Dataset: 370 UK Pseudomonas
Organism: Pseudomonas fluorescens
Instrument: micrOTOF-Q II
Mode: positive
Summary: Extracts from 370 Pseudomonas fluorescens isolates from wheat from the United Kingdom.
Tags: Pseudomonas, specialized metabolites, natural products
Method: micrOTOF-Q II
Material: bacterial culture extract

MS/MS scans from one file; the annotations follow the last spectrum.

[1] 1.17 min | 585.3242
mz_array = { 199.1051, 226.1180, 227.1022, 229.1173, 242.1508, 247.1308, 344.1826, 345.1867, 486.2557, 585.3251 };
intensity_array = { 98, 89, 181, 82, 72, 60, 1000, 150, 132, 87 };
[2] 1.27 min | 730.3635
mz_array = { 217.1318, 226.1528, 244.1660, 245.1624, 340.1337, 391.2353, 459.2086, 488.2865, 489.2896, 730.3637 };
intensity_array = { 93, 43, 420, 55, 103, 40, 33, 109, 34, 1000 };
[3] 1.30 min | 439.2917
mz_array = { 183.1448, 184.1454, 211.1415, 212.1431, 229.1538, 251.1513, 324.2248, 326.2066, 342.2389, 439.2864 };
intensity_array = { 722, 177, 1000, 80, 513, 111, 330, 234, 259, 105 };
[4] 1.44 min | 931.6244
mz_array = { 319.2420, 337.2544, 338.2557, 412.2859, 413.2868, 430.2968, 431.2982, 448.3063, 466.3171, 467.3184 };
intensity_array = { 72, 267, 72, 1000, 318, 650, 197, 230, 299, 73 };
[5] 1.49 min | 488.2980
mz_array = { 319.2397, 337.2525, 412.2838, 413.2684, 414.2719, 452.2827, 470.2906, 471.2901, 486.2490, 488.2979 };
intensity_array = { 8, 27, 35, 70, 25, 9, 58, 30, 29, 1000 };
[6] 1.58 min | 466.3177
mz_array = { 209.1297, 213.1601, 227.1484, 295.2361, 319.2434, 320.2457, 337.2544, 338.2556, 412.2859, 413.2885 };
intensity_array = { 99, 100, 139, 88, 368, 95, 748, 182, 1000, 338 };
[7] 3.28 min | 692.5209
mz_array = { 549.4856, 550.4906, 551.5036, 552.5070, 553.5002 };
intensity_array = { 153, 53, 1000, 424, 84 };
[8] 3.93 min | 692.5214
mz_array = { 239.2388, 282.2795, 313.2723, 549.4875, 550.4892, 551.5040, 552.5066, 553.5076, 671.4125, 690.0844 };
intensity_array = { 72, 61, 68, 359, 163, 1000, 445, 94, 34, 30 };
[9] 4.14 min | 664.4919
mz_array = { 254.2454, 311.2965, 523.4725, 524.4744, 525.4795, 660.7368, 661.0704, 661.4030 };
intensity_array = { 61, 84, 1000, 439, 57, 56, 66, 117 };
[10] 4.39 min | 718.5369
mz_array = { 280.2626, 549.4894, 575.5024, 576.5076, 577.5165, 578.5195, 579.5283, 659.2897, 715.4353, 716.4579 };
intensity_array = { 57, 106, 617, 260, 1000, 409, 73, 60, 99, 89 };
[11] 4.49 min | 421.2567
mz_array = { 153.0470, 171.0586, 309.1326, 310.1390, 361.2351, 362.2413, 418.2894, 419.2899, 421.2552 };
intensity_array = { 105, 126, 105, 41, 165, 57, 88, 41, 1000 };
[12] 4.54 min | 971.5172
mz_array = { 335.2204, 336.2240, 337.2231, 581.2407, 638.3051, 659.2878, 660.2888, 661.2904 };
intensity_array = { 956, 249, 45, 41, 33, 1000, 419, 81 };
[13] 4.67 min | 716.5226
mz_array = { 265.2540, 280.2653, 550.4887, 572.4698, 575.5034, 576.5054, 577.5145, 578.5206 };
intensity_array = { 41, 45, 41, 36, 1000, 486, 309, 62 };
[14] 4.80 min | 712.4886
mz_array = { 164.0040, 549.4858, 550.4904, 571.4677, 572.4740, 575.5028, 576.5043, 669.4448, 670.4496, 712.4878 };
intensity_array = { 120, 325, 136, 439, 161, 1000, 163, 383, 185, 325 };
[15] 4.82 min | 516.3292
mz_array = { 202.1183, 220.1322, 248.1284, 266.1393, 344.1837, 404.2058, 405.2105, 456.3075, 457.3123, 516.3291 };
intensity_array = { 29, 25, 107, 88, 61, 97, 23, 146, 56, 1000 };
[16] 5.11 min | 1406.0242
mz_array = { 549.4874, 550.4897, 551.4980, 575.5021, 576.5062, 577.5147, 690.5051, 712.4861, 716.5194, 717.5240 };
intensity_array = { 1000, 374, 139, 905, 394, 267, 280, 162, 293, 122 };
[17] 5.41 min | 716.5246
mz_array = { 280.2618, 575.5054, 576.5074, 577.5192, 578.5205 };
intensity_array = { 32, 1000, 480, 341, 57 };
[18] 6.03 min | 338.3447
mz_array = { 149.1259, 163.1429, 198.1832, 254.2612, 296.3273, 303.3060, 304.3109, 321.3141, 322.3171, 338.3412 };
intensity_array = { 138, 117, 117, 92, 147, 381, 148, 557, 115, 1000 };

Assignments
1 (585.3242): Ion C26H45N6O9+, likely [M+H]+ of C26H44N6O9; structure open.
Peak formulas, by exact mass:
199.1051 = C4H15N4O5+
226.1180 = C10H16N3O3+
242.1508 = C11H20N3O3+
486.2557 = C21H36N5O8+ loss of C5H9NO
585.3251 = C26H45N6O9+ precursor
2 (730.3635): Ion C35H52N7O8S+, likely [M+H]+ of C35H51N7O8S; structure open.
Ranked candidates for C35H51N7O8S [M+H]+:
CSCCC(NC(=O)C1CCC(=O)N1)C(=O)N1CCCC1C(=O)NC(Cc1ccccc1)C(=O)N1CCCC1C(=O)NC(CCCCN)C(=O)O (in silico), p=0.23
something else, p=0.77
Peak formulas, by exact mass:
244.1660 = C11H22N3O3+
730.3637 = C35H52N7O8S+ precursor
3 (439.2917): Ion C22H39N4O5+, likely [M+H]+ of C22H38N4O5; structure open. Class: Polypeptides.
Ranked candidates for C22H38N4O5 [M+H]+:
CC(C)CC(N)C(=O)N1CCCC1C(=O)NC(CC(C)C)C(=O)N1CCCC1C(=O)O (in silico), p=0.07
CCC(C)C(N)C(=O)N1CCCC1C(=O)NC(CC(C)C)C(=O)N1CCCC1C(=O)O (in silico), p=0.04
CCC(C)C(NC(=O)C1CCCN1C(=O)C(N)CC(C)C)C(=O)N1CCCC1C(=O)O (in silico), p=0.03
something else, p=0.86
Peak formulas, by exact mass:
211.1415 = C6H19N4O4+
229.1538 = C11H21N2O3+
251.1513 = C12H19N4O2+
324.2248 = C17H30N3O3+
326.2066 = C16H28N3O4+
342.2389 = C17H32N3O4+ loss of C5H7NO
439.2864 = C22H39N4O5+ precursor
4 (931.6244): The ion is C52H87N2O12+. Class: Steroids and steroid derivatives.
Ranked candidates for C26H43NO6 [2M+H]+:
glycocholic acid, CC(CCC(=O)NCC(=O)O)C1CCC2C3C(O)CC4CC(O)CCC4(C)C3CC(O)C12C, p=0.30
something else, p=0.70
Peak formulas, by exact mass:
319.2420 = C24H31+
337.2544 = C24H33O+
430.2968 = C26H40NO4+
448.3063 = C26H42NO5+
466.3171 = C26H44NO6+
5 (488.2980): The ion is C26H43NNaO6+. Class: Steroids and steroid derivatives.
Peak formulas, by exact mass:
470.2906 = C26H41NNaO5+ loss of H2O
488.2979 = C26H43NNaO6+ precursor
6 (466.3177): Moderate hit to glycocholic acid, CC(CCC(=O)NCC(=O)O)C1CCC2C3C(O)CC4CC(O)CCC4(C)C3CC(O)C12C; C26H43NO6 as [M+H]+. The formula is firmer than the structure. (Lipids and lipid-like molecules / Steroids and steroid derivatives).
Peak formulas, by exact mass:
319.2434 = C24H31+
337.2544 = C24H33O+
412.2859 = C26H38NO3+ loss of 3 H2O
7 (692.5209): [M+H]+ of PE 32:0, C37H74NO8P (rule-based lipid annotation).
Peak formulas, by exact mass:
551.5036 = C35H67O4+
8 (692.5214): [M+H]+ of PE 32:0, C37H74NO8P (rule-based lipid annotation).
Peak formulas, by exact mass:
239.2388 = C16H31O+
282.2795 = C18H36NO+
313.2723 = C19H37O3+
549.4875 = C35H65O4+
551.5040 = C35H67O4+
9 (664.4919): Fragments are those of a phosphatidylethanolamine. Mass fits PE 30:0, C35H70NO8P, as [M+H]+.
Peak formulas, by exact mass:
254.2454 = C16H32NO+
311.2965 = C20H39O2+
523.4725 = C33H63O4+
10 (718.5369): Lipid: PE 34:1 (C39H76NO8P, [M+H]+).
Peak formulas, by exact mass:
280.2626 = C18H34NO+
549.4894 = C35H65O4+
575.5024 = C37H67O4+
577.5165 = C37H69O4+
11 (421.2567): Not annotated.
12 (971.5172): No annotation.
13 (716.5226): Level 3: PE 34:2 | C39H74NO8P | [M+H]+. Only the total of carbons and double bonds is known.
Peak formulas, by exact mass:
265.2540 = C18H33O+
280.2653 = C18H34NO+
575.5034 = C37H67O4+
14 (712.4886): Ion C37H72NNaO8P+, likely [M+Na]+ of C37H72NO8P; structure open. Class: Glycerophospholipids.
Peak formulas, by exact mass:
571.4677 = C35H64NaO4+
575.5028 = C35H68NaO4+
669.4448 = C35H67NaO8P+ loss of C2H5N
712.4878 = C37H72NNaO8P+ precursor
15 (516.3292): Ion C28H47NNaO6+, likely [M+Na]+ of C28H47NO6; structure open.
Peak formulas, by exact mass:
202.1183 = C11H17NNaO+
266.1393 = C14H20NO4+
344.1837 = C18H27NNaO4+
404.2058 = C20H31NNaO6+
456.3075 = C26H43NNaO4+ loss of C2H4O2
516.3291 = C28H47NNaO6+ precursor
16 (1406.0242): Unassigned.
17 (716.5246): [M+H]+ of PE 34:2, C39H74NO8P (rule-based lipid annotation). Sum composition; the individual chains are not resolved.
Peak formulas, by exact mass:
575.5054 = C37H67O4+
577.5192 = C37H69O4+
18 (338.3447): Lipid FA 22:1 amide (C22H43NO, [M+H]+); chains and positions are not fixed.
Peak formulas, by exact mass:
198.1832 = C12H24NO+
303.3060 = C22H39+ loss of H2O + NH3
321.3141 = C22H41O+ loss of NH3
338.3412 = C22H44NO+ precursor
